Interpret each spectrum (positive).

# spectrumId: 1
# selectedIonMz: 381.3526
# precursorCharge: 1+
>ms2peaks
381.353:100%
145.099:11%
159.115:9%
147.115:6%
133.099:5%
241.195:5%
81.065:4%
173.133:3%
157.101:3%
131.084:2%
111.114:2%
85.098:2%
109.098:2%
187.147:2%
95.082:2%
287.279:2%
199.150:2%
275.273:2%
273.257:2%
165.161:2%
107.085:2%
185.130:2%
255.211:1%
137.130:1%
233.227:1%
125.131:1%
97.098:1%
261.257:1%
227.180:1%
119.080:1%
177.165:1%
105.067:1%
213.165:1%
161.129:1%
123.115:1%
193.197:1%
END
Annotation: Ion formula C28H45+; adduct and structure open. Likely class: Steroids and steroid derivatives. (p = 0.97). It comes off at 5.8 min.
Peaks: m/z 107.085 C8H11+; m/z 123.115 C9H15+; m/z 125.131 C9H17+; m/z 131.084 C10H11+; m/z 133.099 C10H13+; m/z 145.099 C11H13+; m/z 147.115 C11H15+; m/z 157.101 C12H13+; m/z 159.115 C12H15+; m/z 165.161 C12H21+; m/z 173.133 C13H17+; m/z 187.147 C14H19+; m/z 213.165 C16H21+; m/z 227.180 C17H23+; m/z 233.227 C17H29+; m/z 241.195 C18H25+; m/z 255.211 C19H27+; m/z 261.257 C19H33+; m/z 273.257 C20H33+; m/z 275.273 C20H35+; m/z 381.353 C28H45+ (precursor)

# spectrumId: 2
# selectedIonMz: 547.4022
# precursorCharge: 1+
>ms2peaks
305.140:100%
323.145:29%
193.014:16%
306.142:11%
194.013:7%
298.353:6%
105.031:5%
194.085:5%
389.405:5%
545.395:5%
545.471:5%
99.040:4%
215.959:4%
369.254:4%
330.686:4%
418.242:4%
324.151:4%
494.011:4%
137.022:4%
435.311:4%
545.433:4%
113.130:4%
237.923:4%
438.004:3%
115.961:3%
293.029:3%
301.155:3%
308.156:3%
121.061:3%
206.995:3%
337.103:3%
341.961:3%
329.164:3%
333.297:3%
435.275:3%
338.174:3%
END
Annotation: Likely formula C33H54O6 ([M+H]+, ion C33H55O6+). Likely class: Benzene and substituted derivatives. (p = 0.95). It comes off at 7.2 min.
Peaks: m/z 193.014 C9H5O5+; m/z 305.140 C17H21O5+; m/z 323.145 C17H23O6+
Candidates for C33H54O6 [M+H]+, with the chance of each: Tris(2-ethylhexyl)trimellitate, CCCCC(CC)COC(=O)c1ccc(C(=O)OCC(CC)CCCC)c(C(=O)OCC(CC)CCCC)c1: 0.30; trioctyl benzene-1,2,4-tricarboxylate, CCCCCCCCOC(=O)c1ccc(C(=O)OCCCCCCCC)c(C(=O)OCCCCCCCC)c1: 0.17; tris(2-methylheptyl) benzene-1,2,4-tricarboxylate, CCCCCC(C)COC(=O)c1ccc(C(=O)OCC(C)CCCCC)c(C(=O)OCC(C)CCCCC)c1: 0.16; CCCCCC(C)COC(=O)c1ccc(C(=O)OCCC(C)CCCC)c(C(=O)OCCCCC(C)CC)c1: 0.05; trioctan-2-yl benzene-1,2,4-tricarboxylate, CCCCCCC(C)OC(=O)c1ccc(C(=O)OC(C)CCCCCC)c(C(=O)OC(C)CCCCCC)c1: 0.03; none of these: 0.29

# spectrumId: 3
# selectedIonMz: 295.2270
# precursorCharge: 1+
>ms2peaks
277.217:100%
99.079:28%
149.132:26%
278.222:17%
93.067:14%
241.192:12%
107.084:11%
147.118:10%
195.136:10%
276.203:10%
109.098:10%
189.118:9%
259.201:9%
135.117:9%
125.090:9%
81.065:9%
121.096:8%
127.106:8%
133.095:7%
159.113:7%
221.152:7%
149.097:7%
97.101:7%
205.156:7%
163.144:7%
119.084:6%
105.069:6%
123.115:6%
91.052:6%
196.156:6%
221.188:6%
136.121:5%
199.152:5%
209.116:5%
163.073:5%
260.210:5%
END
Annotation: Ion formula C18H31O3+; adduct and structure open. (p = 1.00). It comes off at 3.6 min.
Peaks: m/z 97.101 C7H13+; m/z 99.079 C6H11O+; m/z 105.069 C8H9+; m/z 107.084 C8H11+; m/z 119.084 C9H11+; m/z 123.115 C9H15+; m/z 135.117 C10H15+; m/z 147.118 C11H15+; m/z 149.097 C10H13O+; m/z 149.132 C11H17+; m/z 195.136 C12H19O2+; m/z 205.156 C14H21O+ (C4H10O2 lost); m/z 209.116 C12H17O3+ (C6H14 lost); m/z 221.152 C14H21O2+ (C4H10O lost); m/z 221.188 C15H25O+ (C3H6O2 lost); m/z 241.192 C18H25+ (3 H2O lost); m/z 277.217 C18H29O2+ (H2O lost)

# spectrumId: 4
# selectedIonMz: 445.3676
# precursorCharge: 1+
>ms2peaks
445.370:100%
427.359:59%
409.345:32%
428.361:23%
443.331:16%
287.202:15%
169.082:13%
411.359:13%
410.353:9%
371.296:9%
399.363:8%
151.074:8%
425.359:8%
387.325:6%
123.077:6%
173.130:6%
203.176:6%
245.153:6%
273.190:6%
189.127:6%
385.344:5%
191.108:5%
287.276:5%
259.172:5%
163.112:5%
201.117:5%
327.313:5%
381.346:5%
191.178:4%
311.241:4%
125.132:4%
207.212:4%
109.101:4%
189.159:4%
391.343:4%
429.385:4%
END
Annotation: Ion formula C29H49O3+; adduct and structure open. (p = 0.97). It comes off at 5.6 min.
Peaks: m/z 109.101 C8H13+; m/z 125.132 C9H17+; m/z 151.074 C9H11O2+; m/z 163.112 C11H15O+; m/z 189.127 C13H17O+; m/z 191.178 C14H23+; m/z 207.212 C15H27+; m/z 245.153 C16H21O2+; m/z 287.202 C19H27O2+; m/z 371.296 C25H39O2+ (C4H10O lost); m/z 381.346 C28H45+ (CH2O2 + H2O lost); m/z 385.344 C27H45O+ (C2H4O2 lost); m/z 387.325 C26H43O2+ (C3H6O lost); m/z 399.363 C28H47O+ (CH2O2 lost); m/z 409.345 C29H45O+ (2 H2O lost); m/z 427.359 C29H47O2+ (H2O lost); m/z 445.370 C29H49O3+ (precursor)

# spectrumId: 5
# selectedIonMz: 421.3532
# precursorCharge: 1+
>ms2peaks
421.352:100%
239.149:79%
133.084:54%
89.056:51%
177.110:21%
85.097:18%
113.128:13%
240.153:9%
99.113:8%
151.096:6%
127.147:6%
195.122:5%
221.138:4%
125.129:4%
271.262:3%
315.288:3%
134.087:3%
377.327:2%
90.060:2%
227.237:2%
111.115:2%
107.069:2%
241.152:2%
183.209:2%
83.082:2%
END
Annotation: Likely formula C23H48O6 ([M+H]+, ion C23H49O6+). Likely class: Organooxygen compounds. (p = 0.97). It comes off at 4.9 min.
Peaks: m/z 127.147 C9H19+; m/z 151.096 C6H15O4+; m/z 195.122 C8H19O5+; m/z 239.149 C10H23O6+; m/z 421.352 C23H49O6+ (precursor)
Candidates for C23H48O6 [M+H]+, with the chance of each: 2-[2-[2-[2-(2-tridecoxyethoxy)ethoxy]ethoxy]ethoxy]ethanol, CCCCCCCCCCCCCOCCOCCOCCOCCOCCO: 0.46; CC(C)CC(C)CC(C)CC(C)COCCOCCOCCOCCOCCO: 0.04; CC(C)CC(C)CCCC(C)CCOCCOCCOCCOCCOCCO: 0.03; none of these: 0.47

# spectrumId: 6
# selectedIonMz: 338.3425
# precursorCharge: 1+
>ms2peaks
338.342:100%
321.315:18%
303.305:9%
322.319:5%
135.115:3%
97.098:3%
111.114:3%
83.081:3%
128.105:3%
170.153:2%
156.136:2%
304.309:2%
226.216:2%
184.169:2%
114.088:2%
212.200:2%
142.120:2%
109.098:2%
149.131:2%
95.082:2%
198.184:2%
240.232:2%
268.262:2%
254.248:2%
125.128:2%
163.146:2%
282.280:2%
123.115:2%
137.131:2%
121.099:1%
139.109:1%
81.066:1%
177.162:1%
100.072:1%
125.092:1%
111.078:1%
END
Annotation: [M+H]+ of FA 22:1 amide, C22H43NO. (p = 0.96). It comes off at 5.9 min.
Peaks: m/z 111.078 C7H11O+; m/z 123.115 C9H15+; m/z 128.105 C7H14NO+; m/z 135.115 C10H15+; m/z 137.131 C10H17+; m/z 139.109 C9H15O+; m/z 149.131 C11H17+; m/z 163.146 C12H19+; m/z 170.153 C10H20NO+; m/z 177.162 C13H21+; m/z 184.169 C11H22NO+; m/z 198.184 C12H24NO+; m/z 212.200 C13H26NO+; m/z 226.216 C14H28NO+; m/z 240.232 C15H30NO+ (C7H14 lost); m/z 254.248 C16H32NO+ (C6H12 lost); m/z 268.262 C17H34NO+ (C5H10 lost); m/z 282.280 C18H36NO+ (C4H8 lost); m/z 303.305 C22H39+ (H2O + NH3 lost); m/z 321.315 C22H41O+ (NH3 lost); m/z 338.342 C22H44NO+ (precursor)

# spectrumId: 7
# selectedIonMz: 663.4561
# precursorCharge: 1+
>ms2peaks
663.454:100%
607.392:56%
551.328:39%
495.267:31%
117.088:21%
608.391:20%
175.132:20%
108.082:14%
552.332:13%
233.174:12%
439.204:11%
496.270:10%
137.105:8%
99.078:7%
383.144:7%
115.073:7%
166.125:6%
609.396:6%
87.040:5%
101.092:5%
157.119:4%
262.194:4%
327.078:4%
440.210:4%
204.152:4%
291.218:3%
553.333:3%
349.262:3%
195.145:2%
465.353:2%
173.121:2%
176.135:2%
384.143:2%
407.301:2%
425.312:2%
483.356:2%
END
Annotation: Level 3: C42H63O4P | [M+H]+ | Tris(2,4-di-tert-butylphenyl)phosphate or isomer | CC(C)(C)c1ccc(OP(=O)(Oc2ccc(C(C)(C)C)cc2C(C)(C)C)Oc2ccc(C(C)(C)C)cc2C(C)(C)C)c(C(C)(C)C)c1. Class: Organic acids and derivatives > Organic phosphoric acids and derivatives. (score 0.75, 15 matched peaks). It comes off at 6.4 min.
Peaks: m/z 439.204 C26H32O4P+; m/z 495.267 C30H40O4P+; m/z 551.328 C34H48O4P+; m/z 607.392 C38H56O4P+ (C4H8 lost); m/z 663.454 C42H64O4P+ (precursor)

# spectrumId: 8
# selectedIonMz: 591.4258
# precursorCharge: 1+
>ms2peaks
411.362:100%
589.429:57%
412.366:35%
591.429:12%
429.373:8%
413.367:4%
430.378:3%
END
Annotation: Likely formula C35H58O7 ([M+H]+, ion C35H59O7+). (p = 0.95). It comes off at 5.3 min.
Peaks: m/z 411.362 C29H47O+; m/z 429.373 C29H49O2+; m/z 591.429 C35H59O7+ (precursor)
Candidates for C35H58O7 [M+H]+, with the chance of each: CCC(CCC(C)C1CCC2C3C(=O)C=C4CC(OC5OC(CO)C(O)C(O)C5O)CCC4(C)C3CCC12C)C(C)C: 0.47; none of these: 0.53

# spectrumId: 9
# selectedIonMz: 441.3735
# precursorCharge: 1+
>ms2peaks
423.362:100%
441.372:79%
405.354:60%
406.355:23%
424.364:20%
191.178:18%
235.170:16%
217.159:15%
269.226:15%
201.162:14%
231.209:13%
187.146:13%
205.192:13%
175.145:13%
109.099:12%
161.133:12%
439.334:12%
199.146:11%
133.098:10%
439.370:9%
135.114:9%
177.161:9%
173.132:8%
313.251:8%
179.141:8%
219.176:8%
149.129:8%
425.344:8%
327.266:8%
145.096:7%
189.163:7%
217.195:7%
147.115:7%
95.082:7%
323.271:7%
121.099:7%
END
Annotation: Ion formula C30H49O2+; adduct and structure open. (p = 1.00). It comes off at 5.5 min.
Peaks: m/z 147.115 C11H15+; m/z 161.133 C12H17+; m/z 173.132 C13H17+; m/z 179.141 C12H19O+; m/z 187.146 C14H19+; m/z 189.163 C14H21+; m/z 191.178 C14H23+; m/z 199.146 C15H19+; m/z 201.162 C15H21+; m/z 205.192 C15H25+; m/z 217.159 C15H21O+; m/z 217.195 C16H25+; m/z 231.209 C17H27+; m/z 235.170 C15H23O2+; m/z 269.226 C20H29+; m/z 313.251 C22H33O+; m/z 323.271 C24H35+; m/z 327.266 C23H35O+; m/z 405.354 C30H45+ (2 H2O lost); m/z 423.362 C30H47O+ (H2O lost); m/z 425.344 C29H45O2+ (CH4 lost)

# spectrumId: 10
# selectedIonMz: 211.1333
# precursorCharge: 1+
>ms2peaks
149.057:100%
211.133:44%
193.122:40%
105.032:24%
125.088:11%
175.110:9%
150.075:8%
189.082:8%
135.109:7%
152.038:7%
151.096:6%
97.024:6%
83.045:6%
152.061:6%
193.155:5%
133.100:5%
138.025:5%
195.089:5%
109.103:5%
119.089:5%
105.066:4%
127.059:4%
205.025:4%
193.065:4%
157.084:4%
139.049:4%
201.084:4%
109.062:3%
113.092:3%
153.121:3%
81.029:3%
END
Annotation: Ion formula C12H19O3+; adduct and structure open. (p = 0.91). It comes off at 3.6 min.
Peaks: m/z 105.032 C7H5O+; m/z 133.100 C10H13+ (C2H6O3 lost); m/z 149.057 C9H9O2+ (C3H10O lost); m/z 175.110 C12H15O+ (2 H2O lost); m/z 193.122 C12H17O2+ (H2O lost); m/z 211.133 C12H19O3+ (precursor)

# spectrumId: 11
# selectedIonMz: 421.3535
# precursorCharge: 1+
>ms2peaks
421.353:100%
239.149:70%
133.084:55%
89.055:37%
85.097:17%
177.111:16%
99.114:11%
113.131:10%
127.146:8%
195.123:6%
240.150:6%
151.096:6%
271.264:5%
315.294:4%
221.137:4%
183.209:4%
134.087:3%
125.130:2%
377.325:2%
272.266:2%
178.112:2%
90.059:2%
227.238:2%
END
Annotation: Likely formula C23H48O6 ([M+H]+, ion C23H49O6+). Likely class: Organooxygen compounds. (p = 0.97). It comes off at 4.9 min.
Peaks: m/z 113.131 C8H17+; m/z 127.146 C9H19+; m/z 151.096 C6H15O4+; m/z 183.209 C13H27+; m/z 195.123 C8H19O5+; m/z 239.149 C10H23O6+; m/z 271.264 C17H35O2+; m/z 421.353 C23H49O6+ (precursor)
Candidates for C23H48O6 [M+H]+, with the chance of each: 2-[2-[2-[2-(2-tridecoxyethoxy)ethoxy]ethoxy]ethoxy]ethanol, CCCCCCCCCCCCCOCCOCCOCCOCCOCCO: 0.46; CC(C)CC(C)CC(C)CC(C)COCCOCCOCCOCCOCCO: 0.04; CC(C)CC(C)CCCC(C)CCOCCOCCOCCOCCOCCO: 0.03; none of these: 0.47

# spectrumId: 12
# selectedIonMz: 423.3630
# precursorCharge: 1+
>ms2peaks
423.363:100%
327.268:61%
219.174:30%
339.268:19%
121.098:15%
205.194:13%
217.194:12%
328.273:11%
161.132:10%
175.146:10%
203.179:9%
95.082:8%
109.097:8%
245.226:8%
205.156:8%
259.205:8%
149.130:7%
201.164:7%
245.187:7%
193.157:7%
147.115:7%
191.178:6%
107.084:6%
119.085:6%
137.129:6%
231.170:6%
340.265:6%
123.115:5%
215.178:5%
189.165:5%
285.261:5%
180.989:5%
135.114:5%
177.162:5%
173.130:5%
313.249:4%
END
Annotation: Likely formula C30H46O ([M+H]+, ion C30H47O+). (p = 0.84). It comes off at 6.0 min.
Peaks: m/z 107.084 C8H11+; m/z 119.085 C9H11+; m/z 123.115 C9H15+; m/z 147.115 C11H15+; m/z 161.132 C12H17+; m/z 173.130 C13H17+; m/z 175.146 C13H19+; m/z 177.162 C13H21+; m/z 189.165 C14H21+; m/z 191.178 C14H23+; m/z 193.157 C13H21O+; m/z 201.164 C15H21+; m/z 203.179 C15H23+; m/z 205.156 C14H21O+; m/z 205.194 C15H25+; m/z 215.178 C16H23+; m/z 217.194 C16H25+; m/z 219.174 C15H23O+; m/z 245.187 C17H25O+; m/z 245.226 C18H29+; m/z 259.205 C18H27O+; m/z 313.249 C22H33O+; m/z 327.268 C23H35O+ (C7H12 lost); m/z 339.268 C24H35O+ (C6H12 lost); m/z 423.363 C30H47O+ (precursor)

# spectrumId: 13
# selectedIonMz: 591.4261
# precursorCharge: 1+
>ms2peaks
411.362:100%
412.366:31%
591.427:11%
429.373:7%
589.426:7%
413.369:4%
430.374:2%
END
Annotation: Likely formula C35H58O7 ([M+H]+, ion C35H59O7+). (p = 0.95). It comes off at 5.3 min.
Peaks: m/z 411.362 C29H47O+; m/z 429.373 C29H49O2+; m/z 591.427 C35H59O7+ (precursor)
Candidates for C35H58O7 [M+H]+, with the chance of each: CCC(CCC(C)C1CCC2C3C(=O)C=C4CC(OC5OC(CO)C(O)C(O)C5O)CCC4(C)C3CCC12C)C(C)C: 0.47; none of these: 0.53

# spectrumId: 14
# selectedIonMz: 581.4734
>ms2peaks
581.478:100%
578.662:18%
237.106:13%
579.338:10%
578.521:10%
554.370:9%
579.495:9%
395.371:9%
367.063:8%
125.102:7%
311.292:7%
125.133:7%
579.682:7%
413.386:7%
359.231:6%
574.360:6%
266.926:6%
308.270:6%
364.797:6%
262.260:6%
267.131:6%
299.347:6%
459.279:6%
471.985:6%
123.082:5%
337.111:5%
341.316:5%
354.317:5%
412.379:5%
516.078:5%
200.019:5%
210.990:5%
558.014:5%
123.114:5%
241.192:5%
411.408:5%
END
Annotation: No annotation. It comes off at 7.0 min.

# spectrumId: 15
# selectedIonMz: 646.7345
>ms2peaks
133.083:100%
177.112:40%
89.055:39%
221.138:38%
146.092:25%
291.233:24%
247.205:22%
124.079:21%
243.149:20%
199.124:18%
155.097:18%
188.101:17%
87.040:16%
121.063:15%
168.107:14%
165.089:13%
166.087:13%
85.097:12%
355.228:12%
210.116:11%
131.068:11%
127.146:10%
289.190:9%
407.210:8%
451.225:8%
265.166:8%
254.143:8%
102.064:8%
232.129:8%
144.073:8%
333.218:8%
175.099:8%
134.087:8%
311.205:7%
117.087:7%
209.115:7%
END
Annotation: No annotation. It comes off at 4.5 min.

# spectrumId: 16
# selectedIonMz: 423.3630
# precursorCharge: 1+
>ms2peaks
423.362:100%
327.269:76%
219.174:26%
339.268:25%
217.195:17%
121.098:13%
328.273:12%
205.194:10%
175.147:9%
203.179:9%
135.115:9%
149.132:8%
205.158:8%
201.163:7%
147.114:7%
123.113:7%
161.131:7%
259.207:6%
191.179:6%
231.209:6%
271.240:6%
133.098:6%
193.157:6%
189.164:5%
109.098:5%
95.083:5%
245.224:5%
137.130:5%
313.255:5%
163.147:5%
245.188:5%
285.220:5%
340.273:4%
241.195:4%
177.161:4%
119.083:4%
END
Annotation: Likely formula C30H46O ([M+H]+, ion C30H47O+). (p = 0.85). It comes off at 6.0 min.
Peaks: m/z 119.083 C9H11+; m/z 135.115 C10H15+; m/z 147.114 C11H15+; m/z 149.132 C11H17+; m/z 161.131 C12H17+; m/z 163.147 C12H19+; m/z 175.147 C13H19+; m/z 177.161 C13H21+; m/z 189.164 C14H21+; m/z 191.179 C14H23+; m/z 193.157 C13H21O+; m/z 201.163 C15H21+; m/z 203.179 C15H23+; m/z 205.158 C14H21O+; m/z 205.194 C15H25+; m/z 217.195 C16H25+; m/z 219.174 C15H23O+; m/z 231.209 C17H27+; m/z 241.195 C18H25+; m/z 245.188 C17H25O+; m/z 245.224 C18H29+; m/z 259.207 C18H27O+; m/z 271.240 C20H31+; m/z 285.220 C20H29O+; m/z 327.269 C23H35O+ (C7H12 lost); m/z 339.268 C24H35O+ (C6H12 lost); m/z 423.362 C30H47O+ (precursor)

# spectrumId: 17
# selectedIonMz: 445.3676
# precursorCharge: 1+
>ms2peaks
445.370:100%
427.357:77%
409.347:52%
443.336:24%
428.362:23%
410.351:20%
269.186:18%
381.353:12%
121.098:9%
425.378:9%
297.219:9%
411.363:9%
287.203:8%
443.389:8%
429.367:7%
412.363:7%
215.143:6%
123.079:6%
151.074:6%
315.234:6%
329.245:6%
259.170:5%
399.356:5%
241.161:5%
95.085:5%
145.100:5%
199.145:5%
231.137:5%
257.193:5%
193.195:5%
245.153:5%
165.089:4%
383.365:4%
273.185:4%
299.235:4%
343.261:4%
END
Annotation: Ion formula C29H49O3+; adduct and structure open. (p = 0.92). It comes off at 5.6 min.
Peaks: m/z 95.085 C7H11+; m/z 123.079 C8H11O+; m/z 145.100 C11H13+; m/z 151.074 C9H11O2+; m/z 165.089 C10H13O2+; m/z 193.195 C14H25+; m/z 199.145 C15H19+; m/z 215.143 C15H19O+; m/z 231.137 C15H19O2+; m/z 245.153 C16H21O2+; m/z 259.170 C17H23O2+; m/z 273.185 C18H25O2+; m/z 299.235 C21H31O+; m/z 329.245 C22H33O2+; m/z 343.261 C23H35O2+; m/z 381.353 C28H45+ (CH2O2 + H2O lost); m/z 383.365 C28H47+ (CH2O3 lost); m/z 399.356 C28H47O+ (CH2O2 lost); m/z 409.347 C29H45O+ (2 H2O lost); m/z 427.357 C29H47O2+ (H2O lost); m/z 445.370 C29H49O3+ (precursor)

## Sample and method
Organism: Homo sapiens
Mass spectrometer: maXis
Material: skin
Clinical group: healthy
Data set: DrugMetabolism
